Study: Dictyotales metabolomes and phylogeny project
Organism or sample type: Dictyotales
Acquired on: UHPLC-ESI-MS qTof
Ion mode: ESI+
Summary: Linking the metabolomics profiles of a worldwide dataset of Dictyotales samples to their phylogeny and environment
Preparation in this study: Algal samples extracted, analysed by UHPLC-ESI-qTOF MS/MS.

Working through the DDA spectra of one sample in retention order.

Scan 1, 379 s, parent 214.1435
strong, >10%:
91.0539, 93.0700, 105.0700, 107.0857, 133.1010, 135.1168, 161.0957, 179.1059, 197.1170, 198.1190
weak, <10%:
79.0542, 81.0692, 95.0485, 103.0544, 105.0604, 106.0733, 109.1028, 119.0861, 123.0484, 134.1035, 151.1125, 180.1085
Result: Ion C11H20NO3+, likely [M+NH4]+ of C11H16O3; structure open. (p = 0.98).
Annotated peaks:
- m/z 197.1170 C11H17O3+ (NH3 lost)
- m/z 179.1059 C11H15O2+ (H2O + NH3 lost)
- m/z 161.0957 C11H13O+ (2 H2O + NH3 lost)
- m/z 151.1125 C10H15O+ (CH5NO2 lost)
- m/z 135.1168 C10H15+ (CH5NO3 lost)
- m/z 133.1010 C10H13+ (CH7NO3 lost)
- m/z 107.0857 C8H11+
- m/z 105.0700 C8H9+
- m/z 95.0485 C6H7O+
- m/z 93.0700 C7H9+
- m/z 91.0539 C7H7+
- m/z 79.0542 C6H7+
Chance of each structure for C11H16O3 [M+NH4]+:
- Loliolide, CC1(C)CC(O)CC2(C)OC(=O)C=C12, p=48%
- 8-hydroxy-5,5-dimethyl-4-oxatricyclo[5.2.1.02,6]decan-3-one, CC1(C)OC(=O)C2C3CC(O)C(C3)C21, p=12%
- something else, p=40%

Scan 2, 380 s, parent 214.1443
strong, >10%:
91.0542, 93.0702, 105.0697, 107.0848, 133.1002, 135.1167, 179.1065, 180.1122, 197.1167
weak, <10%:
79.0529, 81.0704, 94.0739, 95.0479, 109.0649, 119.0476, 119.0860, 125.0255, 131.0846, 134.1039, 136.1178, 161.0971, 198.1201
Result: Ion C11H20NO3+, likely [M+NH4]+ of C11H16O3; structure open. (p = 0.99).
Annotated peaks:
- m/z 197.1167 C11H17O3+ (NH3 lost)
- m/z 179.1065 C11H15O2+ (H2O + NH3 lost)
- m/z 135.1167 C10H15+ (CH5NO3 lost)
- m/z 133.1002 C10H13+ (CH7NO3 lost)
- m/z 119.0860 C9H11+ (C2H9NO3 lost)
- m/z 109.0649 C7H9O+
- m/z 107.0848 C8H11+
- m/z 105.0697 C8H9+
- m/z 93.0702 C7H9+
- m/z 91.0542 C7H7+
- m/z 81.0704 C6H9+
Chance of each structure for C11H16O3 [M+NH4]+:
- Loliolide, CC1(C)CC(O)CC2(C)OC(=O)C=C12, p=49%
- 8-hydroxy-5,5-dimethyl-4-oxatricyclo[5.2.1.02,6]decan-3-one, CC1(C)OC(=O)C2C3CC(O)C(C3)C21, p=12%
- something else, p=39%

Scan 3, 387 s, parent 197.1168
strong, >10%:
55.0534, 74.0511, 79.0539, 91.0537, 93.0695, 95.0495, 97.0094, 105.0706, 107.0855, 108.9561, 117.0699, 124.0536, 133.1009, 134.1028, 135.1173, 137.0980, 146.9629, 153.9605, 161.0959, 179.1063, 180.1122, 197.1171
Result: Ion C11H17O3+, likely [M+H]+ of C11H16O3; structure open. (p = 0.96).
Annotated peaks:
- m/z 197.1171 precursor
- m/z 179.1063 C11H15O2+ (H2O lost)
- m/z 161.0959 C11H13O+ (2 H2O lost)
- m/z 135.1173 C10H15+ (CH2O3 lost)
- m/z 133.1009 C10H13+ (CH2O2 + H2O lost)
- m/z 117.0699 C9H9+ (C2H8O3 lost)
- m/z 107.0855 C8H11+ (C3H6O3 lost)
- m/z 105.0706 C8H9+ (C3H8O3 lost)
- m/z 95.0495 C6H7O+
- m/z 93.0695 C7H9+
- m/z 91.0537 C7H7+
- m/z 79.0539 C6H7+
- m/z 55.0534 C4H7+
Chance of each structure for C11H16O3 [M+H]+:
- Loliolide, CC1(C)CC(O)CC2(C)OC(=O)C=C12, p=48%
- 2-hydroxy-8-methyl-10-oxatricyclo[5.4.0.04,8]undecan-9-one, CC12C(=O)OCC3C(O)CC1CCC32, p=8%
- 8-hydroxy-5,5-dimethyl-4-oxatricyclo[5.2.1.02,6]decan-3-one, CC1(C)OC(=O)C2C3CC(O)C(C3)C21, p=6%
- CC(C)(O)C1C2CC3OC(=O)C1C3C2, p=3%
- something else, p=35%

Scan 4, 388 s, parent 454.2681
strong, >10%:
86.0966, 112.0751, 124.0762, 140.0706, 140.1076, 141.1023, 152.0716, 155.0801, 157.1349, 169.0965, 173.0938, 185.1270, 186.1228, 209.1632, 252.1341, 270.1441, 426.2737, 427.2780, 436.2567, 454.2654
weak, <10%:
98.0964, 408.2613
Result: Ion C21H36N5O6+, likely [M+H]+ of C21H35N5O6; structure open. (p = 0.91).
Annotated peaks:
- m/z 454.2654 precursor
- m/z 436.2567 C21H34N5O5+ (H2O lost)
- m/z 426.2737 C20H36N5O5+ (CO lost)
- m/z 408.2613 C20H34N5O4+ (CH2O2 lost)
- m/z 270.1441 C12H20N3O4+
- m/z 252.1341 C12H18N3O3+
- m/z 209.1632 C10H19N5+•
- m/z 186.1228 C8H16N3O2+
- m/z 173.0938 C10H11N3+•
- m/z 169.0965 C8H13N2O2+
- m/z 155.0801 C5H9N5O+•
- m/z 141.1023 C7H13N2O+
- m/z 140.1076 C8H14NO+
- m/z 140.0706 C7H10NO2+
- m/z 124.0762 C7H10NO+
- m/z 112.0751 C6H10NO+
- m/z 98.0964 C6H12N+
- m/z 86.0966 C5H12N+

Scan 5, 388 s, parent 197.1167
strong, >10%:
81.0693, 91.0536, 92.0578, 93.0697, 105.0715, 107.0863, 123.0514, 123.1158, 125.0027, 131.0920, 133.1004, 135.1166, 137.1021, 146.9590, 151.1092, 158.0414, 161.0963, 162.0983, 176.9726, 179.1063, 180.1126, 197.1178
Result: Ion C11H17O3+, likely [M+H]+ of C11H16O3; structure open. (p = 0.95).
Annotated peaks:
- m/z 197.1178 precursor
- m/z 179.1063 C11H15O2+ (H2O lost)
- m/z 161.0963 C11H13O+ (2 H2O lost)
- m/z 135.1166 C10H15+ (CH2O3 lost)
- m/z 133.1004 C10H13+ (CH2O2 + H2O lost)
- m/z 123.1158 C9H15+ (C2H2O3 lost)
- m/z 107.0863 C8H11+ (C3H6O3 lost)
- m/z 93.0697 C7H9+
- m/z 91.0536 C7H7+
- m/z 81.0693 C6H9+
Chance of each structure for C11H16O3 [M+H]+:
- Loliolide, CC1(C)CC(O)CC2(C)OC(=O)C=C12, p=47%
- 2-hydroxy-8-methyl-10-oxatricyclo[5.4.0.04,8]undecan-9-one, CC12C(=O)OCC3C(O)CC1CCC32, p=8%
- 8-hydroxy-5,5-dimethyl-4-oxatricyclo[5.2.1.02,6]decan-3-one, CC1(C)OC(=O)C2C3CC(O)C(C3)C21, p=6%
- CC(C)(O)C1C2CC3OC(=O)C1C3C2, p=3%
- something else, p=36%

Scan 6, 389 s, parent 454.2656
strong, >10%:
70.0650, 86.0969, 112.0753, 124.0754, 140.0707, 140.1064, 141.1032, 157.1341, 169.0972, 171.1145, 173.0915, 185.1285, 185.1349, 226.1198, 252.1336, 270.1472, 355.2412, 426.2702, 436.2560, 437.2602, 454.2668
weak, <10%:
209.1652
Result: Ion C21H36N5O6+, likely [M+H]+ of C21H35N5O6; structure open. (p = 0.90).
Annotated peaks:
- m/z 454.2668 precursor
- m/z 436.2560 C21H34N5O5+ (H2O lost)
- m/z 426.2702 C20H36N5O5+ (CO lost)
- m/z 270.1472 C14H22O5+•
- m/z 252.1336 C12H18N3O3+
- m/z 209.1652 C12H21N2O+
- m/z 185.1285 C9H17N2O2+
- m/z 173.0915 C7H13N2O3+
- m/z 169.0972 C8H13N2O2+
- m/z 157.1341 C8H17N2O+
- m/z 141.1032 C7H13N2O+
- m/z 140.1064 C8H14NO+
- m/z 140.0707 C7H10NO2+
- m/z 124.0754 C7H10NO+
- m/z 112.0753 C6H10NO+
- m/z 86.0969 C5H12N+
- m/z 70.0650 C4H8N+

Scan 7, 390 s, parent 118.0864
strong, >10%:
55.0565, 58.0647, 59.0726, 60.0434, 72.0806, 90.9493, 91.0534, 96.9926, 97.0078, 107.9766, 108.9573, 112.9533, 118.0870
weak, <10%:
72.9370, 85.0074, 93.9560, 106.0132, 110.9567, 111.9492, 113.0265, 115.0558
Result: Ion formula C5H12NO2+; adduct and structure open. Class: Carboxylic acids and derivatives. (p = 0.98).
Annotated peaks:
- m/z 118.0870 precursor
- m/z 72.0806 C4H10N+ (CH2O2 lost)
- m/z 60.0434 C2H6NO+ (C3H6O lost)
- m/z 58.0647 C3H8N+ (C2H4O2 lost)

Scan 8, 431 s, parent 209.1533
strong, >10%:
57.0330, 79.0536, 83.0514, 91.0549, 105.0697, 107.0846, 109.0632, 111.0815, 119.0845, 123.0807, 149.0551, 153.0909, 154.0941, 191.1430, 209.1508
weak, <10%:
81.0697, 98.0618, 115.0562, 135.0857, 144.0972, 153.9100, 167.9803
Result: Ion formula C13H21O2+; adduct and structure open. (p = 0.99).
Annotated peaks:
- m/z 191.1430 C13H19O+ (H2O lost)
- m/z 153.0909 C9H13O2+ (C4H8 lost)
- m/z 123.0807 C8H11O+ (C5H10O lost)
- m/z 119.0845 C9H11+ (C4H10O2 lost)
- m/z 107.0846 C8H11+
- m/z 105.0697 C8H9+
- m/z 91.0549 C7H7+
- m/z 81.0697 C6H9+
- m/z 79.0536 C6H7+
- m/z 57.0330 C3H5O+
